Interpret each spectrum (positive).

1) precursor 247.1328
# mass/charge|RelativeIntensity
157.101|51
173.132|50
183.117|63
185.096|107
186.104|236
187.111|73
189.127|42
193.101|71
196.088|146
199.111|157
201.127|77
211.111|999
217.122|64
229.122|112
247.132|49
The ion is C15H19O3+. Confidence 1.00. RT 188 s.
Peak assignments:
  247.132 = precursor
  229.122 = C15H17O2+ (loss of H2O)
  217.122 = C14H17O2+ (loss of CH2O)
  211.111 = C15H15O+ (loss of 2 H2O)
  201.127 = C14H17O+ (loss of CH2O2)
  199.111 = C14H15O+ (loss of CH4O2)
  196.088 = C14H12O+•
  193.101 = C15H13+ (loss of 3 H2O)
  189.127 = C13H17O+ (loss of C2H2O2)
  187.111 = C13H15O+ (loss of C2H4O2)
  186.104 = C13H14O+•
  185.096 = C13H13O+ (loss of C2H6O2)
  183.117 = C14H15+ (loss of CH2O2 + H2O)
  173.132 = C13H17+ (loss of C2H2O3)
  157.101 = C12H13+ (loss of C3H6O3)

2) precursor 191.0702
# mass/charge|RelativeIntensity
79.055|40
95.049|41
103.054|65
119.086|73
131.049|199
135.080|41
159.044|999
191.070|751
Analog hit: Sinapyl alcohol | COc1cc(C=CCO)cc(OC)c1O | [M+H-H2O]+ | delta -2.0157 | -H2. (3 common, 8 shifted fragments) Ion formula C11H11O3+. The link is tentative. RT 188 s.
Peak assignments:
  191.070 = precursor
  159.044 = C10H7O2+ (loss of CH4O)
  135.080 = C9H11O+ (loss of C2O2)
  131.049 = C9H7O+ (loss of C2H4O2)
  119.086 = C9H11+ (loss of C2O3)
  103.054 = C8H7+ (loss of C3H4O3)
  95.049 = C6H7O+ (loss of C5H4O2)
  79.055 = C6H7+ (loss of C5H4O3)

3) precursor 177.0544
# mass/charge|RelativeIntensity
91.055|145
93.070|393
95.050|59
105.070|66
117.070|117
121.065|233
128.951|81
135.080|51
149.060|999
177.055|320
The ion is C10H9O3+. Likely class: Benzofurans. Confidence 1.00. RT 189 s.
Peak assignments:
  177.055 = precursor
  149.060 = C9H9O2+ (loss of CO)
  121.065 = C8H9O+ (loss of C2O2)
  105.070 = C8H9+ (loss of C2O3)
  95.050 = C6H7O+ (loss of C4H2O2)
  93.070 = C7H9+ (loss of C3O3)
  91.055 = C7H7+ (loss of C3H2O3)

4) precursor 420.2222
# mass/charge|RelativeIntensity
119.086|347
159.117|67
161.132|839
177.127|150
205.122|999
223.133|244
C19H34NO9+; most likely C19H30O9 as [M+NH4]+. No structure assigned. Confidence 0.92. RT 192 s.
Peak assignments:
  223.133 = C13H19O3+ (loss of C6H15NO6)
  205.122 = C13H17O2+
  177.127 = C12H17O+
  161.132 = C12H17+
  159.117 = C12H15+
  119.086 = C9H11+

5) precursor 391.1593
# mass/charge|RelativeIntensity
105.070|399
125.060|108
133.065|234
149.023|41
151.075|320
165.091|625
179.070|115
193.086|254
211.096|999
C17H27O10+; most likely C17H26O10 as [M+H]+. No structure assigned. Likely class: Prenol lipids. Confidence 0.98. RT 192 s.
Structure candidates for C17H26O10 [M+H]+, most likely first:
  Mussaenoside, COC(=O)C1=COC(OC2OC(CO)C(O)C(O)C2O)C2C1CCC2(C)O: 0.17
  COC(=O)C1COC(OC2OC(CO)C(O)C(O)C2O)C2C(CO)=CCC12: 0.08
  COC(=O)C1COC(=O)C2C(C)CC(OC3OC(CO)C(O)C(O)C3O)C12: 0.05
  COC(=O)C1=COC(OCC2OC(O)C(O)C(O)C2O)C2C1CCC2(C)O: 0.05
  none of these: 0.65
Peak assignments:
  211.096 = C11H15O4+ (loss of C6H12O6)
  193.086 = C11H13O3+ (loss of C6H14O7)
  179.070 = C10H11O3+
  165.091 = C10H13O2+
  151.075 = C9H11O2+
  149.023 = C8H5O3+
  133.065 = C9H9O+
  125.060 = C7H9O2+
  105.070 = C8H9+

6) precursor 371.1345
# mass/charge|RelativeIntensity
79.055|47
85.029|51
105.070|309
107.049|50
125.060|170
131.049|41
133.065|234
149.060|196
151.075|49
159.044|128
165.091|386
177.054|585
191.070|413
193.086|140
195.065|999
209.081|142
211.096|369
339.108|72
The ion is C17H23O9+. Confidence 1.00. RT 193 s.
Structure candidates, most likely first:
  Verbenalin, COC(=O)C1=COC(OC2OC(CO)C(O)C(O)C2O)C2C(C)CC(=O)C12 as [M+H-H2O]+: 0.17
  COC(=O)C1=COC(OC2OC3COC(C3O)C2O)C2C(C)C(=O)CC12 as [M+H]+: 0.04
  none of these: 0.79
Peak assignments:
  339.108 = C16H19O8+ (loss of CH4O)
  211.096 = C11H15O4+ (loss of C6H8O5)
  209.081 = C11H13O4+ (loss of C6H10O5)
  195.065 = C10H11O4+ (loss of C7H12O5)
  193.086 = C11H13O3+ (loss of C6H10O6)
  191.070 = C11H11O3+ (loss of C6H12O6)
  177.054 = C10H9O3+ (loss of C7H14O6)
  165.091 = C10H13O2+
  159.044 = C10H7O2+
  151.075 = C9H11O2+
  149.060 = C9H9O2+
  133.065 = C9H9O+
  131.049 = C9H7O+
  125.060 = C7H9O2+
  107.049 = C7H7O+
  105.070 = C8H9+
  85.029 = C4H5O2+
  79.055 = C6H7+

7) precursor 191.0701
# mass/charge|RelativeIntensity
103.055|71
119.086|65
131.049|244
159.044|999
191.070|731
The ion is C11H11O3+. Confidence 1.00. RT 195 s.
Peak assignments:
  191.070 = precursor
  159.044 = C10H7O2+ (loss of CH4O)
  131.049 = C9H7O+ (loss of C2H4O2)
  119.086 = C9H11+ (loss of C2O3)
  103.055 = C8H7+ (loss of C3H4O3)

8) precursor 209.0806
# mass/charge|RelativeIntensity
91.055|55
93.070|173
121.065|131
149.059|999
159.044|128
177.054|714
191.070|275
The ion is C11H13O4+. Confidence 1.00. RT 196 s.
Peak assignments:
  191.070 = C11H11O3+ (loss of H2O)
  177.054 = C10H9O3+ (loss of CH4O)
  159.044 = C10H7O2+ (loss of CH6O2)
  149.059 = C9H9O2+ (loss of C2H4O2)
  121.065 = C8H9O+ (loss of C3H4O3)
  93.070 = C7H9+ (loss of C4H4O4)
  91.055 = C7H7+ (loss of C4H6O4)

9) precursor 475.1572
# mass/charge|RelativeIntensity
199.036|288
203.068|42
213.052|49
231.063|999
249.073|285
The ion is C22H28NaO10+. Likely class: Prenol lipids. Confidence 0.98. RT 197 s.
Structure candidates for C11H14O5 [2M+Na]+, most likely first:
  Genipin, COC(=O)C1=COC(O)C2C(CO)=CCC12: 0.30
  none of these: 0.70
Peak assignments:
  249.073 = C11H14NaO5+
  231.063 = C11H12NaO4+
  213.052 = C11H10NaO3+
  203.068 = C10H12NaO3+
  199.036 = C10H8NaO3+

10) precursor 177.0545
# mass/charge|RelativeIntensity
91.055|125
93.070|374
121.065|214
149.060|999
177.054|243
The ion is C10H9O3+. Likely class: Benzofurans. Confidence 1.00. RT 198 s.
Peak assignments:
  177.054 = precursor
  149.060 = C9H9O2+ (loss of CO)
  121.065 = C8H9O+ (loss of C2O2)
  93.070 = C7H9+ (loss of C3O3)
  91.055 = C7H7+ (loss of C3H2O3)

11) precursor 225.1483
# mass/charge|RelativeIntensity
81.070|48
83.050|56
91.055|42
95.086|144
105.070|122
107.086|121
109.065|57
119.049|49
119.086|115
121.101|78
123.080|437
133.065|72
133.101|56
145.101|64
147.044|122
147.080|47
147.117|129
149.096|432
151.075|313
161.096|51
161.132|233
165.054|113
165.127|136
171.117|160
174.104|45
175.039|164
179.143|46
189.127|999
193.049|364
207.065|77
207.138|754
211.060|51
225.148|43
The ion is C13H21O3+. Confidence 1.00. RT 199 s.
Peak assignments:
  225.148 = precursor
  207.138 = C13H19O2+ (loss of H2O)
  189.127 = C13H17O+ (loss of 2 H2O)
  179.143 = C12H19O+ (loss of CH2O2)
  171.117 = C13H15+ (loss of 3 H2O)
  165.127 = C11H17O+ (loss of C2H4O2)
  161.132 = C12H17+ (loss of CH2O2 + H2O)
  161.096 = C11H13O+ (loss of C2H8O2)
  151.075 = C9H11O2+ (loss of C4H10O)
  149.096 = C10H13O+ (loss of C3H8O2)
  147.117 = C11H15+ (loss of C2H6O3)
  147.080 = C10H11O+ (loss of C3H10O2)
  145.101 = C11H13+ (loss of C2H8O3)
  133.101 = C10H13+ (loss of C3H8O3)
  123.080 = C8H11O+ (loss of C5H10O2)
  121.101 = C9H13+ (loss of C4H8O3)
  119.086 = C9H11+ (loss of C4H10O3)
  119.049 = C8H7O+ (loss of C5H14O2)
  109.065 = C7H9O+ (loss of C6H12O2)
  107.086 = C8H11+ (loss of C5H10O3)
  105.070 = C8H9+ (loss of C5H12O3)
  95.086 = C7H11+ (loss of C6H10O3)
  91.055 = C7H7+ (loss of C6H14O3)
  83.050 = C5H7O+ (loss of C8H14O2)
  81.070 = C6H9+ (loss of C7H12O3)

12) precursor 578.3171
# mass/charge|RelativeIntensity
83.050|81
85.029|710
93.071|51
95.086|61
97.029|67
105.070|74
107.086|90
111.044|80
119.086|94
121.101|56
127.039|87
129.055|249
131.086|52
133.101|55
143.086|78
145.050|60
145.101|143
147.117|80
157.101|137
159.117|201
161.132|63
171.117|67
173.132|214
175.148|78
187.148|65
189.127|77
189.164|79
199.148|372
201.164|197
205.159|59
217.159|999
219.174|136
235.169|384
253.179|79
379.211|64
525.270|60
C27H48NO12+; most likely C27H44O12 as [M+NH4]+. No structure assigned. Confidence 0.99. RT 201 s.
Peak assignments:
  525.270 = C27H41O10+ (loss of 2 H2O + NH3)
  253.179 = C15H25O3+
  235.169 = C15H23O2+
  219.174 = C15H23O+
  217.159 = C15H21O+
  205.159 = C14H21O+
  201.164 = C15H21+
  199.148 = C15H19+
  189.164 = C14H21+
  189.127 = C13H17O+
  187.148 = C14H19+
  175.148 = C13H19+
  173.132 = C13H17+
  171.117 = C13H15+
  161.132 = C12H17+
  159.117 = C12H15+
  157.101 = C12H13+
  147.117 = C11H15+
  145.101 = C11H13+
  145.050 = C6H9O4+
  143.086 = C11H11+
  133.101 = C10H13+
  131.086 = C10H11+
  129.055 = C6H9O3+
  127.039 = C6H7O3+
  121.101 = C9H13+
  119.086 = C9H11+
  111.044 = C6H7O2+
  107.086 = C8H11+
  105.070 = C8H9+
  97.029 = C5H5O2+
  95.086 = C7H11+
  93.071 = C7H9+
  85.029 = C4H5O2+
  83.050 = C5H7O+

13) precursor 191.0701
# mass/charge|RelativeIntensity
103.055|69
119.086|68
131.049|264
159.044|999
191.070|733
The ion is C11H11O3+. Confidence 1.00. RT 201 s.
Peak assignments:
  191.070 = precursor
  159.044 = C10H7O2+ (loss of CH4O)
  131.049 = C9H7O+ (loss of C2H4O2)
  119.086 = C9H11+ (loss of C2O3)
  103.055 = C8H7+ (loss of C3H4O3)

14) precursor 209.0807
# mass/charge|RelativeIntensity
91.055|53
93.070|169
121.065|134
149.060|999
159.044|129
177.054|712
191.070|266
The ion is C11H13O4+. Confidence 1.00. RT 202 s.
Peak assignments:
  191.070 = C11H11O3+ (loss of H2O)
  177.054 = C10H9O3+ (loss of CH4O)
  159.044 = C10H7O2+ (loss of CH6O2)
  149.060 = C9H9O2+ (loss of C2H4O2)
  121.065 = C8H9O+ (loss of C3H4O3)
  93.070 = C7H9+ (loss of C4H4O4)
  91.055 = C7H7+ (loss of C4H6O4)

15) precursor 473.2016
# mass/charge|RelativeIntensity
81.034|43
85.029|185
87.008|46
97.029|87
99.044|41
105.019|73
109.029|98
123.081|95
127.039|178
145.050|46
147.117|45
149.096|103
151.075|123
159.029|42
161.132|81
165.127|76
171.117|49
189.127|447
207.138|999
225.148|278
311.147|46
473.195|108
C22H33O11+; most likely C22H32O11 as [M+H]+. No structure assigned. Confidence 0.78. RT 202 s.
Peak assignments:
  225.148 = C13H21O3+
  207.138 = C13H19O2+
  189.127 = C13H17O+
  171.117 = C13H15+
  165.127 = C11H17O+
  161.132 = C12H17+
  159.029 = C6H7O5+
  151.075 = C9H11O2+
  149.096 = C10H13O+
  147.117 = C11H15+
  145.050 = C6H9O4+
  127.039 = C6H7O3+
  123.081 = C8H11O+
  109.029 = C6H5O2+
  105.019 = C3H5O4+
  99.044 = C5H7O2+
  97.029 = C5H5O2+
  87.008 = C3H3O3+
  85.029 = C4H5O2+
  81.034 = C5H5O+

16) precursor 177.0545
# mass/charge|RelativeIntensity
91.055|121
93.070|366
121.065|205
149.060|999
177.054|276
The ion is C10H9O3+. Likely class: Benzofurans. Confidence 1.00. RT 204 s.
Peak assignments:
  177.054 = precursor
  149.060 = C9H9O2+ (loss of CO)
  121.065 = C8H9O+ (loss of C2O2)
  93.070 = C7H9+ (loss of C3O3)
  91.055 = C7H7+ (loss of C3H2O3)

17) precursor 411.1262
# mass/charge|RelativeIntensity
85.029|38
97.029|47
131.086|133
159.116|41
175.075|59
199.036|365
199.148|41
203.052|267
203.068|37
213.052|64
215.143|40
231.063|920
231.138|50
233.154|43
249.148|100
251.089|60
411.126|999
C17H24NaO10+; most likely C17H24O10 as [M+Na]+. No structure assigned. Confidence 0.97. RT 204 s.
Structure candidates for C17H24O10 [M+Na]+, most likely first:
  COC(=O)C1=COC(OC2OC(CO)C(O)C(O)C2O)C2C1=CCC2(C)O: 0.10
  none of these: 0.90
Peak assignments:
  411.126 = precursor
  251.089 = C11H16NaO5+ (loss of C6H8O5)
  249.148 = C15H21O3+ (loss of C2H3NaO7)
  231.138 = C15H19O2+ (loss of C2H5NaO8)
  231.063 = C11H12NaO4+ (loss of C6H12O6)
  215.143 = C15H19O+ (loss of C2H5NaO9)
  213.052 = C11H10NaO3+ (loss of C6H14O7)
  203.068 = C10H12NaO3+
  203.052 = C6H12NaO6+
  199.036 = C10H8NaO3+
  175.075 = C11H11O2+
  159.116 = C12H15+
  131.086 = C10H11+
  97.029 = C5H5O2+
  85.029 = C4H5O2+

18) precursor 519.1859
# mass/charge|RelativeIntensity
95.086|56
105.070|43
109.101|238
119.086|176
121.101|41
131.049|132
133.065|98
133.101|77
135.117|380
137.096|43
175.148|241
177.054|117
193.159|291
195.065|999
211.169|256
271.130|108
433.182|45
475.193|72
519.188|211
The ion is C26H31O11+. This ion alone may not settle the call. Confidence 0.95. RT 206 s.
Peak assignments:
  519.188 = precursor
  211.169 = C13H23O2+
  195.065 = C10H11O4+
  193.159 = C13H21O+
  177.054 = C10H9O3+
  175.148 = C13H19+
  137.096 = C9H13O+
  135.117 = C10H15+
  133.101 = C10H13+
  133.065 = C9H9O+
  131.049 = C9H7O+
  121.101 = C9H13+
  119.086 = C9H11+
  109.101 = C8H13+
  105.070 = C8H9+
  95.086 = C7H11+

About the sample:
Organism or sample type: Stachytarpheta cayennensis
Instrument: Q Exactive
This injection: method: C18 reverse phase, positive mode, Q Exactive; latitude and longitude as deposited: 21.62 N, 158.02 W; material: plant; extract: methanol-water (4:1)
Study: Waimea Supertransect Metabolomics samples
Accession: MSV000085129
